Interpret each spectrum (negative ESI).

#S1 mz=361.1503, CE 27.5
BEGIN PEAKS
    71.0502; 10 "C4H7O-"
    72.9931; 39 "C2HO3-"
    225.1492; 6 "C13H21O3- (loss of C3H4O6)"
    243.1599; 24 "C13H23O4- (loss of C3H2O5)"
    255.1598; 9 "C14H23O4- (loss of C2H2O5)"
    287.1500; 100 "C14H23O6- (loss of C2H2O3)"
    288.1537; 7
    299.1494; 21 "C15H23O6- (loss of CH2O3)"
    343.1376; 8
    361.1503; 14 "C16H25O9- (precursor)"
END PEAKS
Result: The ion is C16H25O9-.

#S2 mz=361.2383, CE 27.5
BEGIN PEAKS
    123.0451; 8 "C7H7O2-"
    138.0323; 13 "C7H6O3-•"
    151.0401; 12 "C8H7O3-"
    275.2013; 9 "C18H27O2- (loss of C4H6O2)"
    293.1760; 5 "C17H25O4- (loss of C5H8)"
    303.1965; 30 "C19H27O3- (loss of C3H6O)"
    318.2198; 44 "C20H30O3-•"
    319.2272; 60 "C20H31O3- (loss of C2H2O)"
    320.2307; 6
    361.2380; 100 "C22H33O4- (precursor)"
END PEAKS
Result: The ion is C22H33O4-.

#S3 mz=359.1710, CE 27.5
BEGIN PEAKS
    59.0138; 18 "C2H3O2-"
    71.0138; 10 "C3H3O2-"
    73.0294; 4 "C3H5O2-"
    85.0294; 6 "C4H5O2-"
    89.0244; 4 "C3H5O3-"
    101.0243; 9 "C4H5O3-"
    113.0245; 4 "C5H5O3-"
    153.1286; 7 "C10H17O-"
    197.1182; 12 "C11H17O3- (loss of C6H10O5)"
    359.1708; 100 "C17H27O8- (precursor)"
END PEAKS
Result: Ion C17H27O8-, likely [M-H]- of C17H28O8; structure open.

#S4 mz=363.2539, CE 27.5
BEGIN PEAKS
    122.0374; 100 "C7H6O2-•"
    137.0608; 74 "C8H9O2-"
    154.0270; 4
    363.2541; 20 "C22H35O4- (precursor)"
END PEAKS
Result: The ion is C22H35O4-.

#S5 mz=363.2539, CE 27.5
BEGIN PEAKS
    97.0295; 6 "C5H5O2-"
    109.0295; 7 "C6H5O2-"
    111.0453; 6 "C6H7O2-"
    123.0452; 13 "C7H7O2-"
    137.0242; 7 "C7H5O3-"
    151.0399; 12 "C8H7O3-"
    153.0557; 19 "C8H9O3-"
    335.2589; 9 "C21H35O3- (loss of CO)"
    345.2432; 8 "C22H33O3- (loss of H2O)"
    363.2542; 100 "C22H35O4- (precursor)"
END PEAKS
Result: The ion is C22H35O4-.

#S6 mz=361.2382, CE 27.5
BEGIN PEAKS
    122.0374; 83 "C7H6O2-•"
    137.0608; 69 "C8H9O2-"
    291.1601; 8 "C17H23O4- (loss of C5H10)"
    343.2275; 7 "C22H31O3- (loss of H2O)"
    361.2382; 100 "C22H33O4- (precursor)"
END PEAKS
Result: The ion is C22H33O4-.

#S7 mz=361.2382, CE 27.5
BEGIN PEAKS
    57.0345; 2 "C3H5O-"
    81.0346; 27 "C5H5O-"
    83.0138; 2 "C4H3O2-"
    122.0373; 4
    125.0244; 9 "C6H5O3-"
    275.2373; 5 "C19H31O- (loss of C3H2O3)"
    277.2171; 10 "C18H29O2- (loss of C4H4O2)"
    317.2483; 47 "C21H33O2- (loss of CO2)"
    318.2517; 6
    361.2381; 100 "C22H33O4- (precursor)"
END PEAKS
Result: The ion is C22H33O4-. Class: Organooxygen compounds.

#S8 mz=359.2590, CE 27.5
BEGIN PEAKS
    275.2369; 6
    317.2483; 100 "C21H33O2- (loss of C2H2O)"
    318.2521; 9
    359.2589; 56 "C23H35O3- (precursor)"
END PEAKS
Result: Ion C23H35O3-, likely [M-H]- of C23H36O3; structure open.
Possible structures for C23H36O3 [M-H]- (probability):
- (3-hydroxy-5-pentadec-8-enylphenyl) acetate, CCCCCCC=CCCCCCCCc1cc(O)cc(OC(C)=O)c1, p=0.15
- other, p=0.85

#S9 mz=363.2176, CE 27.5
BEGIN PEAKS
    123.0453; 7 "C7H7O2-"
    137.0244; 62 "C7H5O3-"
    151.0401; 13 "C8H7O3-"
    179.0350; 12 "C9H7O4- (loss of C12H24O)"
    207.1025; 6 "C12H15O3- (loss of C9H16O2)"
    247.1698; 5 "C16H23O2- (loss of C5H8O3)"
    265.1447; 5 "C15H21O4- (loss of C6H10O)"
    320.1979; 4
    348.1937; 4
    363.2177; 100 "C21H31O5- (precursor)"
END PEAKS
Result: Ion C21H31O5-, likely [M-H]- of C21H32O5; structure open.
Possible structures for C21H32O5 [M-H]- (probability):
- COC1=C(C)C(=O)C(O)=C(CCCCCCCCCCCC(C)=O)C1=O (in silico), p=0.08
- CCCCC1OC1CCCCCCCC1=C(OC)C(=O)C=C(OC)C1=O, p=0.04
- other, p=0.88

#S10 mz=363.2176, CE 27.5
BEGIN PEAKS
    137.0244; 10 "C7H5O3-"
    149.0243; 8 "C8H5O3-"
    163.0401; 7 "C9H7O3-"
    229.1958; 4 "C17H25- (loss of C4H6O5)"
    265.1442; 7 "C15H21O4- (loss of C6H10O)"
    291.1602; 5 "C17H23O4- (loss of C4H8O)"
    291.1967; 6 "C18H27O3- (loss of C3H4O2)"
    319.1913; 92 "C19H27O4- (loss of C2H4O)"
    320.1958; 10
    363.2175; 100 "C21H31O5- (precursor)"
END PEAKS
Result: Ion C21H31O5-, likely [M-H]- of C21H32O5; structure open.

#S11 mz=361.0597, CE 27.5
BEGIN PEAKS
    96.9601; 11 "HO4S-"
    175.1127; 11 "C12H15O- (loss of C2H2O8S)"
    177.0922; 10 "C11H13O2- (loss of C3H4O7S)"
    219.1025; 100 "C13H15O3- (loss of CH2O6S)"
    220.1058; 7
    237.1131; 64 "C13H17O4- (loss of CO5S)"
    263.0923; 10 "C14H15O5- (loss of H2O4S)"
    281.1029; 35 "C14H17O6- (loss of SO3)"
    343.0491; 22 "C14H15O8S- (loss of H2O)"
    361.0595; 19 "C14H17O9S- (precursor)"
END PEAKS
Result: Ion C14H17O9S-, likely [M-H]- of C14H18O9S; structure open.
Possible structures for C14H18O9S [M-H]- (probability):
- O=C(O)CCCCCCc1cc(OS(=O)(=O)O)cc(O)c1C(=O)O (in silico), p=0.08
- O=C(O)CCCCCCc1cc(O)cc(OS(=O)(=O)O)c1C(=O)O (in silico), p=0.05
- other, p=0.87

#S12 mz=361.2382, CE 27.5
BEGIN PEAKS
    93.0345; 11 "C6H5O-"
    108.0217; 29 "C6H4O2-•"
    109.0297; 9 "C6H5O2-"
    121.0295; 20 "C7H5O2-"
    123.0452; 9 "C7H7O2-"
    137.0244; 51 "C7H5O3-"
    138.0324; 10 "C7H6O3-•"
    153.0557; 26 "C8H9O3-"
    329.2118; 9 "C21H29O3- (loss of CH4O)"
    361.2377; 100 "C22H33O4- (precursor)"
END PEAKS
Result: The ion is C22H33O4-.

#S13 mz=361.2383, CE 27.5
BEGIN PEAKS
    97.0295; 9 "C5H5O2-"
    109.0295; 7 "C6H5O2-"
    109.0658; 7 "C7H9O-"
    111.0452; 6 "C6H7O2-"
    123.0452; 14 "C7H7O2-"
    151.0400; 14 "C8H7O3-"
    153.0556; 23 "C8H9O3-"
    333.2431; 11 "C21H33O3- (loss of CO)"
    343.2274; 10 "C22H31O3- (loss of H2O)"
    361.2381; 100 "C22H33O4- (precursor)"
END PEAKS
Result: The ion is C22H33O4-.

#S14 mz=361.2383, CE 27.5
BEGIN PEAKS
    123.0452; 12 "C7H7O2-"
    137.0246; 4 "C7H5O3-"
    151.0401; 11 "C8H7O3-"
    263.2018; 6 "C17H27O2- (loss of C5H6O2)"
    279.1601; 41 "C16H23O4- (loss of C6H10)"
    301.2173; 5 "C20H29O2- (loss of C2H4O2)"
    319.2275; 100 "C20H31O3- (loss of C2H2O)"
    320.2312; 10
    361.2382; 97 "C22H33O4- (precursor)"
END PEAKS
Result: The ion is C22H33O4-.

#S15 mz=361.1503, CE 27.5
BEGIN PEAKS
    72.9931; 38 "C2HO3-"
    237.1497; 7 "C14H21O3- (loss of C2H4O6)"
    243.1600; 37 "C13H23O4- (loss of C3H2O5)"
    255.1601; 10 "C14H23O4- (loss of C2H2O5)"
    281.1394; 5 "C15H21O5- (loss of CH4O4)"
    287.1500; 100 "C14H23O6- (loss of C2H2O3)"
    288.1537; 6
    299.1498; 20 "C15H23O6- (loss of CH2O3)"
    343.1387; 7
    361.1500; 10 "C16H25O9- (precursor)"
END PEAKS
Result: The ion is C16H25O9-.

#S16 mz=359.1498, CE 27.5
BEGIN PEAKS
    135.0451; 19 "C8H7O2-"
    179.0713; 24 "C10H11O3- (loss of C10H12O3)"
    180.0791; 59 "C10H12O3-•"
    208.0738; 14 "C11H12O4-•"
    223.0974; 100 "C12H15O4- (loss of C8H8O2)"
    262.0486; 13 "C13H10O6-•"
    311.0919; 12 "C18H15O5- (loss of C2H8O)"
    329.1396; 17 "C19H21O5- (loss of CH2O)"
    341.1396; 14 "C20H21O5- (loss of H2O)"
    359.1499; 13 "C20H23O6- (precursor)"
END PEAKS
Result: The ion is C20H23O6-.

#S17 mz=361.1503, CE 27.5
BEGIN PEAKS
    59.0137; 17 "C2H3O2-"
    72.9930; 42 "C2HO3-"
    73.0295; 11 "C3H5O2-"
    181.1597; 10 "C12H21O- (loss of C4H4O8)"
    243.1601; 26 "C13H23O4- (loss of C3H2O5)"
    255.1598; 10 "C14H23O4- (loss of C2H2O5)"
    287.1501; 100 "C14H23O6- (loss of C2H2O3)"
    299.1499; 21 "C15H23O6- (loss of CH2O3)"
    343.1342; 18
    361.1487; 25 "C16H25O9- (precursor)"
END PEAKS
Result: The ion is C16H25O9-.

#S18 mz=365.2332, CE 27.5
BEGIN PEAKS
    111.0089; 85 "C5H3O3-"
    253.2170; 21 "C16H29O2- (loss of C5H4O3)"
    261.2222; 35 "C18H29O- (loss of C3H4O4)"
    277.2185; 20
    289.2173; 96 "C19H29O2- (loss of C2H4O3)"
    293.2485; 45 "C19H33O2- (loss of C2O3)"
    306.2195; 71 "C19H30O3-•"
    321.2430; 100 "C20H33O3- (loss of CO2)"
    322.2138; 21
    335.2225; 36 "C20H31O4- (loss of CH2O)"
END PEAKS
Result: Ion C21H33O5-, likely [M-H]- of C21H34O5; structure open.

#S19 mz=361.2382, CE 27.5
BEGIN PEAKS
    81.0345; 9 "C5H5O-"
    122.0374; 79 "C7H6O2-•"
    137.0608; 94 "C8H9O2-"
    291.1605; 5 "C17H23O4- (loss of C5H10)"
    343.2278; 4 "C22H31O3- (loss of H2O)"
    361.2381; 100 "C22H33O4- (precursor)"
END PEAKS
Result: The ion is C22H33O4-.

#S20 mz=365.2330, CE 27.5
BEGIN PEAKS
    57.0344; 5 "C3H5O-"
    109.0296; 5 "C6H5O2-"
    275.2018; 5 "C18H27O2- (loss of C3H6O3)"
    289.1814; 5 "C18H25O3- (loss of C3H8O2)"
    305.2116; 9 "C19H29O3- (loss of C2H4O2)"
    307.1911; 18 "C18H27O4- (loss of C3H6O)"
    321.2422; 5
    329.2131; 13 "C21H29O3- (loss of 2 H2O)"
    347.2228; 15 "C21H31O4- (loss of H2O)"
    365.2332; 100 "C21H33O5- (precursor)"
END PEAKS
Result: The ion is C21H33O5-.

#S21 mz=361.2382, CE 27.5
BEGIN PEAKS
    109.0295; 1 "C6H5O2-"
    110.0374; 4 "C6H6O2-•"
    137.0246; 1 "C7H5O3-"
    138.0322; 6 "C7H6O3-•"
    166.0267; 4 "C8H6O4-•"
    179.0349; 4 "C9H7O4- (loss of C13H26)"
    180.0424; 2 "C9H8O4-•"
    221.0819; 2 "C12H13O4- (loss of C10H20)"
    333.2443; 4 "C21H33O3- (loss of CO)"
    361.2381; 100 "C22H33O4- (precursor)"
END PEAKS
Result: The ion is C22H33O4-.

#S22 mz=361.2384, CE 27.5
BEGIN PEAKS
    57.0345; 16 "C3H5O-"
    65.0032; 23 "C4HO-"
    83.0139; 8 "C4H3O2-"
    123.0453; 6 "C7H7O2-"
    125.0245; 100 "C6H5O3-"
    275.2379; 4 "C19H31O- (loss of C3H2O3)"
    293.1755; 5 "C17H25O4- (loss of C5H8)"
    317.2482; 10 "C21H33O2- (loss of CO2)"
    361.2381; 44 "C22H33O4- (precursor)"
END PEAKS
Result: The ion is C22H33O4-.

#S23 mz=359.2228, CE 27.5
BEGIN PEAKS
    61.9882; 7
    79.0552; 4 "C6H7-"
    81.0345; 31 "C5H5O-"
    122.0372; 4
    123.0452; 88 "C7H7O2-"
    151.0399; 11 "C8H7O3-"
    303.2326; 17 "C20H31O2- (loss of C2O2)"
    315.2328; 5 "C21H31O2- (loss of CO2)"
    331.2277; 32 "C21H31O3- (loss of CO)"
    359.2214; 100 "C22H31O4- (precursor)"
END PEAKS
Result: Ion C22H31O4-, likely [M-H]- of C22H32O4; structure open.
Possible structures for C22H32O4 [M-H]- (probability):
- CC1(C)CCCC2(C)C1CCC(C)(O)C2Cc1cc(O)cc(O)c1C=O, p=0.26
- other, p=0.74

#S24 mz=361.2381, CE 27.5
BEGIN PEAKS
    108.0217; 5
    275.2014; 37 "C18H27O2- (loss of C4H6O2)"
    288.2093; 4
    303.1964; 100 "C19H27O3- (loss of C3H6O)"
    304.2011; 15
    318.2198; 28 "C20H30O3-•"
    331.2271; 7 "C21H31O3- (loss of CH2O)"
    361.2381; 76 "C22H33O4- (precursor)"
END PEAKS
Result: The ion is C22H33O4-.

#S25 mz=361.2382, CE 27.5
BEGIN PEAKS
    95.0138; 8 "C5H3O2-"
    109.0295; 2 "C6H5O2-"
    123.0088; 48
    124.0173; 4
    137.0244; 13 "C7H5O3-"
    151.0036; 4
    165.0192; 22 "C8H5O4- (loss of C14H28)"
    221.1179; 3 "C13H17O3- (loss of C9H16O)"
    346.2142; 7 "C21H30O4-•"
    361.2381; 100 "C22H33O4- (precursor)"
END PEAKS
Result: The ion is C22H33O4-.

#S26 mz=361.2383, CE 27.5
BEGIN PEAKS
    122.0374; 100 "C7H6O2-•"
    137.0608; 70 "C8H9O2-"
    361.2383; 98 "C22H33O4- (precursor)"
END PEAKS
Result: The ion is C22H33O4-.

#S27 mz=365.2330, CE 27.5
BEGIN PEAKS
    57.0345; 11 "C3H5O-"
    59.0137; 4 "C2H3O2-"
    127.0035; 8 "C5H3O4-"
    265.2535; 100 "C18H33O- (loss of C3O4)"
    266.2570; 9
    293.2487; 21 "C19H33O2- (loss of C2O3)"
    321.2433; 51 "C20H33O3- (loss of CO2)"
    322.2468; 6
    365.2329; 73 "C21H33O5- (precursor)"
END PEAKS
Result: Ion C21H33O5-, likely [M-H]- of C21H34O5; structure open.

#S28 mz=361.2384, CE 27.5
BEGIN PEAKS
    79.0554; 5 "C6H7-"
    97.0294; 5 "C5H5O2-"
    123.0453; 23 "C7H7O2-"
    137.0244; 9 "C7H5O3-"
    151.0401; 12 "C8H7O3-"
    153.0558; 14 "C8H9O3-"
    247.1702; 17 "C16H23O2- (loss of C6H10O2)"
    333.2434; 5 "C21H33O3- (loss of CO)"
    343.2271; 5 "C22H31O3- (loss of H2O)"
    361.2379; 100 "C22H33O4- (precursor)"
END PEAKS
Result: The ion is C22H33O4-.

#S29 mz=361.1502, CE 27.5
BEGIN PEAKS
    59.0138; 100 "C2H3O2-"
    71.0138; 65 "C3H3O2-"
    85.0294; 25 "C4H5O2-"
    89.0244; 43 "C3H5O3-"
    96.9600; 32
    101.0244; 57 "C4H5O3-"
    113.0245; 36 "C5H5O3-"
    161.0456; 38 "C6H9O5-"
    317.1604; 21 "C15H25O7- (loss of CO2)"
    361.1498; 69 "C16H25O9- (precursor)"
END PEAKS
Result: Ion C16H25O9-, likely [M-H]- of C16H26O9; structure open.

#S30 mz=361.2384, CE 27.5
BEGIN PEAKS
    113.0973; 5 "C7H13O-"
    319.2275; 100 "C20H31O3- (loss of C2H2O)"
    320.2310; 12
    361.2381; 38 "C22H33O4- (precursor)"
END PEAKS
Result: The ion is C22H33O4-.

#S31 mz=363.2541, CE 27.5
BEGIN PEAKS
    81.0346; 27 "C5H5O-"
    137.0609; 100 "C8H9O2-"
    363.2542; 20 "C22H35O4- (precursor)"
END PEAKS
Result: The ion is C22H35O4-.

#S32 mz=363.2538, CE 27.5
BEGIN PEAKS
    123.0452; 100 "C7H7O2-"
    137.0243; 19 "C7H5O3-"
    151.0401; 51 "C8H7O3-"
    165.0557; 10 "C9H9O3- (loss of C13H26O)"
    289.2170; 18 "C19H29O2- (loss of C3H6O2)"
    303.1970; 12 "C19H27O3- (loss of C3H8O)"
    317.2117; 16 "C20H29O3- (loss of C2H6O)"
    318.2199; 34 "C20H30O3-•"
    333.2431; 71 "C21H33O3- (loss of CH2O)"
    363.2540; 93 "C22H35O4- (precursor)"
END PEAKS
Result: The ion is C22H35O4-.

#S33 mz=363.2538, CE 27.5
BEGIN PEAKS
    69.9897; 5
    109.0294; 2 "C6H5O2-"
    110.0374; 4 "C6H6O2-•"
    125.0244; 3 "C6H5O3-"
    137.0242; 3 "C7H5O3-"
    138.0323; 8 "C7H6O3-•"
    166.0268; 5 "C8H6O4-•"
    180.0416; 2
    335.2595; 5 "C21H35O3- (loss of CO)"
    363.2538; 100 "C22H35O4- (precursor)"
END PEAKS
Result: The ion is C22H35O4-. Class: Organooxygen compounds.

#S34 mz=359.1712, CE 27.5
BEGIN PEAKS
    59.0138; 48 "C2H3O2-"
    71.0138; 46 "C3H3O2-"
    73.0295; 19 "C3H5O2-"
    83.0138; 13 "C4H3O2-"
    85.0295; 24 "C4H5O2-"
    89.0243; 9 "C3H5O3-"
    101.0244; 38 "C4H5O3-"
    113.0246; 21 "C5H5O3-"
    315.1349; 23
    359.1705; 100 "C17H27O8- (precursor)"
END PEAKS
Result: Ion C17H27O8-, likely [M-H]- of C17H28O8; structure open.

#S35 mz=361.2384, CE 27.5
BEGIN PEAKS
    79.0554; 6 "C6H7-"
    97.0294; 5 "C5H5O2-"
    109.0294; 5 "C6H5O2-"
    123.0453; 22 "C7H7O2-"
    137.0245; 9 "C7H5O3-"
    151.0400; 12 "C8H7O3-"
    153.0558; 14 "C8H9O3-"
    247.1700; 16 "C16H23O2- (loss of C6H10O2)"
    333.2427; 5 "C21H33O3- (loss of CO)"
    361.2378; 100 "C22H33O4- (precursor)"
END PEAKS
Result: The ion is C22H33O4-.

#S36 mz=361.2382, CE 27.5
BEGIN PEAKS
    55.0190; 3 "C3H3O-"
    136.0530; 2
    289.2181; 3 "C19H29O2- (loss of C3H4O2)"
    299.2379; 16 "C21H31O- (loss of CH2O3)"
    301.2168; 2 "C20H29O2- (loss of C2H4O2)"
    315.2330; 4 "C21H31O2- (loss of CH2O2)"
    317.2486; 11 "C21H33O2- (loss of CO2)"
    343.2276; 45 "C22H31O3- (loss of H2O)"
    344.2290; 4
    361.2383; 100 "C22H33O4- (precursor)"
END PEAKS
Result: The ion is C22H33O4-.

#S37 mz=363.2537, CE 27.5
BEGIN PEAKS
    122.0373; 100 "C7H6O2-•"
    137.0608; 94 "C8H9O2-"
    363.2539; 36 "C22H35O4- (precursor)"
END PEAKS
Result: The ion is C22H35O4-.

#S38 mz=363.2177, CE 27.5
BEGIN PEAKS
    109.0296; 5 "C6H5O2-"
    123.0452; 5 "C7H7O2-"
    137.0244; 65 "C7H5O3-"
    151.0400; 11 "C8H7O3-"
    179.0350; 12 "C9H7O4- (loss of C12H24O)"
    265.1447; 5 "C15H21O4- (loss of C6H10O)"
    277.1805; 4 "C17H25O3- (loss of C4H6O2)"
    320.1990; 5
    348.1926; 5
    363.2171; 100 "C21H31O5- (precursor)"
END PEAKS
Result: Ion C21H31O5-, likely [M-H]- of C21H32O5; structure open.
Possible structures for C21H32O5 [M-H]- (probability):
- COC1=C(C)C(=O)C(O)=C(CCCCCCCCCCCC(C)=O)C1=O (in silico), p=0.08
- CCCCC1OC1CCCCCCCC1=C(OC)C(=O)C=C(OC)C1=O, p=0.04
- other, p=0.88

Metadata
Source given for the study: Ardisia japonica
Instrument: Q Exactive
Title: Reference metabolome of Ardisia japonica, several tissues, redundant spectra removed
